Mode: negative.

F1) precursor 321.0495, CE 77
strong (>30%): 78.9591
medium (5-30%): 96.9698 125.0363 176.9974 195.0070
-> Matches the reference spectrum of Thymidine 5'-monophosphate. Formula C10H15N2O8P, ion [M-H]-, structure Cc1cn(C2CC(O)C(COP(=O)(O)O)O2)c(=O)[nH]c1=O. It comes off at 10.3 min.
Annotated peaks: 78.9591 O3P- metaphosphate; 96.9698 H2O4P- dihydrogen phosphate; 125.0363 C5H5N2O2- from *n1cc(C)c(=O)[nH]c1=O; 195.0070 C5H8O6P- from *C1CC(O)C(COP(=O)(O)O)O1

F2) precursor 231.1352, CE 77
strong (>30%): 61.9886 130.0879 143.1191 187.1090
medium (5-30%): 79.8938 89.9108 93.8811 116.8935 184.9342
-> Composition C10H19N2O4-; not identified further. Likely class: Carboxylic acids and derivatives. Confidence 1.00. It comes off at 5.2 min.
Annotated peaks: 130.0879 C6H12NO2-; 143.1191 C7H15N2O- (C3H4O3 lost); 187.1090 C8H15N2O3- (C2H4O lost)

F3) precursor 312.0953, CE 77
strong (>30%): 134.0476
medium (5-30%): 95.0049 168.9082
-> Composition C11H14N5O6-; not identified further. Confidence 0.92. It comes off at 2.4 min.
Annotated peaks: 134.0476 C5H4N5-

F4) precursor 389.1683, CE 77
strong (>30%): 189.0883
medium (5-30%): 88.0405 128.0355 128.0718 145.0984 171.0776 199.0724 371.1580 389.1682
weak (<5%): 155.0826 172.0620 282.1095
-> Composition C15H25N4O8-; not identified further. Confidence 0.99. It comes off at 14.0 min.
Annotated peaks: 88.0405 C3H6NO2-; 128.0355 C5H6NO3-; 128.0718 C6H10NO2-; 145.0984 C6H13N2O2-; 155.0826 C7H11N2O2-; 171.0776 C7H11N2O3-; 172.0620 C7H10NO4-; 189.0883 C7H13N2O4-; 199.0724 C8H11N2O4-; 282.1095 C12H16N3O5-; 371.1580 C15H23N4O7- (H2O lost); 389.1682 precursor

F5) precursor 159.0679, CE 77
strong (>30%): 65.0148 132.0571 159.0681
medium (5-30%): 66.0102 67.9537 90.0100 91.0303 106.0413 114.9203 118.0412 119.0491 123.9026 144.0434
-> Composition C8H7N4-; not identified further. Confidence 1.00. It comes off at 1.4 min.
Annotated peaks: 65.0148 C3HN2- (C5H6N2 lost); 90.0100 C4N3- (C4H7N lost); 91.0303 C5H3N2- (C3H4N2 lost); 106.0413 C5H4N3- (C3H3N lost); 118.0412 C6H4N3- (C2H3N lost); 119.0491 C6H5N3-•; 132.0571 C7H6N3- (HCN lost); 144.0434 C7H4N4-•; 159.0681 precursor

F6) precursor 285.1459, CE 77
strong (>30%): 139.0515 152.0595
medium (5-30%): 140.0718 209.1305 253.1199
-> C13H21N2O5-; most likely C13H22N2O5 as [M-H]-. No structure assigned. Confidence 1.00. It comes off at 1.7 min.
Annotated peaks: 139.0515 C6H7N2O2-; 140.0718 C7H10NO2-; 152.0595 C7H8N2O2-•; 209.1305 C11H17N2O2- (C2H4O3 lost); 253.1199 C12H17N2O4- (CH4O lost)

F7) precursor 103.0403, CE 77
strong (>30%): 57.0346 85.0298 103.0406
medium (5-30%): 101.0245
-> Composition C4H7O3-; not identified further. Confidence 1.00. It comes off at 7.0 min.
Annotated peaks: 57.0346 C3H5O- (CH2O2 lost); 85.0298 C4H5O2- (H2O lost); 103.0406 precursor

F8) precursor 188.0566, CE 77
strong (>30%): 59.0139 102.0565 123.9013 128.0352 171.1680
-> Composition C7H10NO5-; not identified further. Confidence 1.00. It comes off at 11.7 min.
Annotated peaks: 59.0139 C2H3O2-; 102.0565 C4H8NO2- (C3H2O3 lost); 128.0352 C5H6NO3- (C2H4O2 lost)

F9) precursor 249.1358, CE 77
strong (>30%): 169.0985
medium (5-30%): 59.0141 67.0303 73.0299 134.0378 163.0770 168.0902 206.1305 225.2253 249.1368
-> C12H17N4O2-; most likely C12H18N4O2 as [M-H]-. No structure assigned. Confidence 0.99. It comes off at 1.0 min.
Chance of each structure for C12H18N4O2 [M-H]-: 48% Cyclo(histidyl-leucyl), CC(C)CC1NC(=O)C(Cc2cnc[nH]2)NC1=O; 4% 3,6-diethoxy-2-(1H-imidazol-5-ylmethyl)-2,5-dihydropyrazine, CCOC1=NC(Cc2cnc[nH]2)C(OCC)=NC1; 48% other
Annotated peaks: 59.0141 C2H3O2-; 67.0303 C3H3N2-; 73.0299 C3H5O2-; 163.0770 C10H11O2- (C2H6N4 lost); 169.0985 C8H13N2O2- (C4H4N2 lost); 206.1305 C11H16N3O- (HNCO lost); 249.1368 precursor

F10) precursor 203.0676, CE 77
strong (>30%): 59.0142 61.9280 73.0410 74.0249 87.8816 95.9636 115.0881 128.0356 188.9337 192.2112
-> Composition C7H11N2O5-; not identified further. Likely class: Carboxylic acids and derivatives. Confidence 0.93. It comes off at 13.1 min.
Chance of each structure for C7H12N2O5 [M-H]-: 42% glycyl-glutamate, NCC(=O)NC(CCC(=O)O)C(=O)O; 12% NC(CCC(=O)O)C(=O)NCC(=O)O; 8% 2-(methylcarbamoylamino)pentanedioic acid, CNC(=O)NC(CCC(=O)O)C(=O)O; 38% other
Annotated peaks: 59.0142 C2H3O2-; 73.0410 C2H5N2O-; 74.0249 C2H4NO2-; 115.0881 C5H11N2O- (C2O4 lost); 128.0356 C5H6NO3- (C2H5NO2 lost)

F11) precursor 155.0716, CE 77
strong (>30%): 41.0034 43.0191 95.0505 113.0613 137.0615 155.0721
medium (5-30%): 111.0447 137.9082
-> Composition C8H11O3-; not identified further. Confidence 1.00. It comes off at 0.9 min.
Annotated peaks: 41.0034 C2HO-; 43.0191 C2H3O-; 95.0505 C6H7O- (C2H4O2 lost); 111.0447 C6H7O2- (C2H4O lost); 113.0613 C6H9O2- (C2H2O lost); 137.0615 C8H9O2- (H2O lost); 155.0721 precursor

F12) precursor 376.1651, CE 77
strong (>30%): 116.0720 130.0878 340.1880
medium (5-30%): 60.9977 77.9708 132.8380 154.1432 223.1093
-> C16H27ClN3O5-; most likely C16H27N3O5 as [M+Cl]-. No structure assigned. Another ion of the same compound would help confirm this. Confidence 0.91. It comes off at 1.0 min.
Annotated peaks: 116.0720 C5H10NO2-; 130.0878 C6H12NO2-; 223.1093 C11H15N2O3-; 340.1880 C16H26N3O5- (HCl lost)

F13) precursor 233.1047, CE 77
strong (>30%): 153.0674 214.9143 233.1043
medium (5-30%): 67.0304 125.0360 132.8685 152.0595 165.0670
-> Composition C11H13N4O2-; not identified further. Likely class: Carboxylic acids and derivatives. Confidence 1.00. It comes off at 1.8 min.
Annotated peaks: 67.0304 C3H3N2-; 125.0360 C5H5N2O2-; 152.0595 C7H8N2O2-•; 153.0674 C7H9N2O2- (C4H4N2 lost); 165.0670 C8H9N2O2- (C3H4N2 lost); 233.1043 precursor

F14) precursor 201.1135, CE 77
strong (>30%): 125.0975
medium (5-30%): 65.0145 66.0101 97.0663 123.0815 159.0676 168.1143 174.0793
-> Composition C10H17O4-; not identified further. Confidence 0.99. It comes off at 1.5 min.
Chance of each structure for C10H18O4 [M-H]-: 48% COC(=O)CCCCCCCC(=O)O; 52% other
Annotated peaks: 97.0663 C6H9O-; 123.0815 C8H11O- (C2H6O3 lost); 125.0975 C8H13O- (C2H4O3 lost)

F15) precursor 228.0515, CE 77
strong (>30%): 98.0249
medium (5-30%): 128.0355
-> C9H10NO6-; most likely C9H11NO6 as [M-H]-. No structure assigned. Confidence 0.81. It comes off at 14.7 min.
Chance of each structure for C9H11NO6 [M-H]-: 14% 2-(2,5-dioxopyrrolidin-1-yl)pentanedioic acid, O=C(O)CCC(C(=O)O)N1C(=O)CCC1=O; 86% other
Annotated peaks: 98.0249 C4H4NO2-; 128.0355 C5H6NO3-

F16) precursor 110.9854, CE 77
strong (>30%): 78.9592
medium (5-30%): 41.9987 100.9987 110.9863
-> CH4O4P-; most likely CH5O4P as [M-H]-. No structure assigned. Confidence 0.97. It comes off at 11.3 min.
Chance of each structure for CH5O4P [M-H]-: 41% Methyl dihydrogen phosphate, COP(=O)(O)O; 20% (Hydroxymethyl)phosphonic acid, O=P(O)(O)CO; 39% other
Annotated peaks: 78.9592 O3P- (CH4O lost); 110.9863 precursor

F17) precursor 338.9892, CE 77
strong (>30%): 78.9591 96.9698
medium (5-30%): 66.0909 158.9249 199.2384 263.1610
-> C6H13O12P2-; most likely C6H14O12P2 as [M-H]-. No structure assigned. Likely class: Organooxygen compounds. Confidence 0.96. It comes off at 16.2 min.
Chance of each structure for C6H14O12P2 [M-H]-: 30% Fosfructose, O=P(O)(O)OCC1OC(O)(COP(=O)(O)O)C(O)C1O; 14% 1,6-di-O-phosphono-fructose, O=C(COP(=O)(O)O)C(O)C(O)C(O)COP(=O)(O)O; 13% Fructose 2,6-bisphosphate, O=P(O)(O)OCC1OC(CO)(OP(=O)(O)O)C(O)C1O; 43% other
Annotated peaks: 78.9591 O3P-; 96.9698 H2O4P-

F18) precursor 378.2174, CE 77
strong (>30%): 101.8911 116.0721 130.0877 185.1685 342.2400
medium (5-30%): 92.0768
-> C17H33ClN3O4-; most likely C17H33N3O4 as [M+Cl]-. No structure assigned. Confidence 0.93. It comes off at 2.0 min.
Annotated peaks: 116.0721 C5H10NO2-; 130.0877 C6H12NO2-; 342.2400 C17H32N3O4- (HCl lost)

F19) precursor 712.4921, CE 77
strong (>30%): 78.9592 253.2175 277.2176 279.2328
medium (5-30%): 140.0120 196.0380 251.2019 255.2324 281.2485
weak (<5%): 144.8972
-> phosphatidylethanolamine; PE 34:3; C39H72NO8P; [M-H]-. It comes off at 0.9 min.
Annotated peaks: 78.9592 O3P-; 140.0120 C2H7NO4P-; 196.0380 C5H11NO5P-; 251.2019 C16H27O2-; 253.2175 C16H29O2-; 255.2324 C16H31O2-; 277.2176 C18H29O2-; 279.2328 C18H31O2-; 281.2485 C18H33O2-

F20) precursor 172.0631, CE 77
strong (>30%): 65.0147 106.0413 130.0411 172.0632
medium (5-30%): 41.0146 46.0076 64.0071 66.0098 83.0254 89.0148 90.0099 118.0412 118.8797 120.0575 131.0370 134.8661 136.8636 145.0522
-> Composition C8H6N5-; not identified further. Confidence 1.00. It comes off at 1.5 min.
Annotated peaks: 65.0147 C3HN2-; 90.0099 C4N3- (C4H6N2 lost); 106.0413 C5H4N3- (C3H2N2 lost); 118.0412 C6H4N3- (C2H2N2 lost); 130.0411 C7H4N3- (CH2N2 lost); 145.0522 C7H5N4- (HCN lost); 172.0632 precursor

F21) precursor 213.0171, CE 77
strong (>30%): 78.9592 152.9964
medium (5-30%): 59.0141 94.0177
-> Composition C5H10O7P-; not identified further. Confidence 1.00. It comes off at 9.5 min.
Annotated peaks: 59.0141 C2H3O2-; 78.9592 O3P-; 152.9964 C3H6O5P- (C2H4O2 lost)

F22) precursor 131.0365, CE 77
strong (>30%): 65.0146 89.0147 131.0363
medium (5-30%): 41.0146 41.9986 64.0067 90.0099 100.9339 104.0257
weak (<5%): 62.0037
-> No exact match. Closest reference: Purine, c1ncc2[nH]cnc2n1 ([M-H]- 119.0363), shifted by +12.0000 (+C). So [M-H]- of C6H4N4. The scaffold is a hypothesis. It comes off at 1.4 min.
Annotated peaks: 62.0037 C4N- (C2H3N3 lost); 64.0067 C3N2-•; 65.0146 C3HN2- (C3H2N2 lost); 90.0099 C4N3- (C2H3N lost); 131.0363 precursor

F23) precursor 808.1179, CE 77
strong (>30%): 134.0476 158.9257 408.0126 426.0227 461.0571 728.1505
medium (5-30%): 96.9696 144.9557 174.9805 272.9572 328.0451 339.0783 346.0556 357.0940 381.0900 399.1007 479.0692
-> Neutral formula C23H38N7O17P3S ([M-H]-); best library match Acetyl-CoA, SMILES CC(=O)SCCNC(=O)CCNC(=O)C(O)C(C)(C)COP(=O)(O)OP(=O)(O)OCC1OC(n2cnc3c(N)ncnc32)C(O)C1OP(=O)(O)O. Compound class: Fatty Acyls. It comes off at 11.5 min.
Annotated peaks: 96.9696 H2O4P- dihydrogen phosphate; 134.0476 C5H4N5- deprotonated adenine; 174.9805 C5H4O5P-

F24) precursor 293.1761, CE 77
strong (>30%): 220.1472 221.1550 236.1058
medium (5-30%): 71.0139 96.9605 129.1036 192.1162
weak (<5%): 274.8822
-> Not annotated. It comes off at 3.7 min.

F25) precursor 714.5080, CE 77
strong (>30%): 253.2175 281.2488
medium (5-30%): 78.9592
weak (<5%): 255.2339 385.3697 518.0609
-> C39H73NO8P-; most likely C39H74NO8P as [M-H]-. No structure assigned. Likely class: Glycerophospholipids. Confidence 0.97. It comes off at 3.8 min.
Annotated peaks: 78.9592 O3P-; 253.2175 C16H29O2-; 255.2339 C16H31O2-; 281.2488 C18H33O2-; 385.3697 C24H49O3-

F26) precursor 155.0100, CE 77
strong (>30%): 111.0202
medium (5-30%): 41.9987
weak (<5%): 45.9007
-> C5H3N2O4-; most likely C5H4N2O4 as [M-H]-. No structure assigned. Confidence 0.98. It comes off at 5.7 min.
Chance of each structure for C5H4N2O4 [M-H]-: 36% Orotic acid, O=C(O)c1cc(O)nc(O)n1; 4% 1H-pyrazole-3,5-dicarboxylic acid, O=C(O)c1cc(C(=O)O)[nH]n1; 60% other
Annotated peaks: 41.9987 CNO-; 111.0202 C4H3N2O2- (CO2 lost)

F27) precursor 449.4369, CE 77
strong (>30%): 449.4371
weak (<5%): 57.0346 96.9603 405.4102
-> Composition C30H57O2-; not identified further. Confidence 1.00. It comes off at 0.7 min.
Annotated peaks: 57.0346 C3H5O-; 405.4102 C28H53O- (C2H4O lost); 449.4371 precursor

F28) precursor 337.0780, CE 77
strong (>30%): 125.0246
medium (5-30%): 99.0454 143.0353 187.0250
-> C12H17O11-; most likely C12H18O11 as [M-H]-. No structure assigned. Confidence 1.00. It comes off at 14.1 min.
Chance of each structure for C12H18O11 [M-H]-: 15% O=C(O)CC(CC(=O)O)(CC(=O)O)OC1OCC(O)C(O)C1O (in silico); 85% other
Annotated peaks: 99.0454 C5H7O2-; 125.0246 C6H5O3-; 143.0353 C6H7O4-; 187.0250 C7H7O6-

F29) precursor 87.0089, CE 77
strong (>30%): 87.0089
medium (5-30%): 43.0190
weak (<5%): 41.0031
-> Composition C3H3O3-; not identified further. Confidence 1.00. It comes off at 4.2 min.
Annotated peaks: 41.0031 C2HO- (CH2O2 lost); 43.0190 C2H3O- (CO2 lost); 87.0089 precursor

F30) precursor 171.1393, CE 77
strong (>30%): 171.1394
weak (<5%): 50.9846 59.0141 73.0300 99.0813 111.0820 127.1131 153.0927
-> C10H19O2-; most likely C10H20O2 as [M-H]-. No structure assigned. Confidence 0.95. It comes off at 0.9 min.
Chance of each structure for C10H20O2 [M-H]-: 17% Capric acid, CCCCCCCCCC(=O)O; 83% other
Annotated peaks: 59.0141 C2H3O2-; 73.0300 C3H5O2- (C7H14 lost); 99.0813 C6H11O- (C4H8O lost); 111.0820 C7H11O- (C3H8O lost); 127.1131 C8H15O- (C2H4O lost); 171.1394 precursor

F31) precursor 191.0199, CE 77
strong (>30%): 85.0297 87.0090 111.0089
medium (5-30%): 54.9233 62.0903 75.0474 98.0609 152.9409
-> Composition C6H7O7-; not identified further. Likely class: Carboxylic acids and derivatives. Confidence 1.00. It comes off at 11.6 min.
Annotated peaks: 85.0297 C4H5O2-; 87.0090 C3H3O3-; 111.0089 C5H3O3- (CH4O4 lost)

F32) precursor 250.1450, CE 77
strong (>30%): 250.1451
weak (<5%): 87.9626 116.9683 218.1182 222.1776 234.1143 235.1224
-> Composition C14H20NO3-; not identified further. Confidence 1.00. It comes off at 0.7 min.
Annotated peaks: 218.1182 C13H16NO2- (CH4O lost); 234.1143 C13H16NO3- (CH4 lost); 235.1224 C13H17NO3-•; 250.1451 precursor

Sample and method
Organism: Escherichia coli
Acquired on: Thermo Orbitrap Exploris 240
Time: 0 h
Material: bacterial cell pellet
Dose: 4x MIC
Strain: clinical isolate
Data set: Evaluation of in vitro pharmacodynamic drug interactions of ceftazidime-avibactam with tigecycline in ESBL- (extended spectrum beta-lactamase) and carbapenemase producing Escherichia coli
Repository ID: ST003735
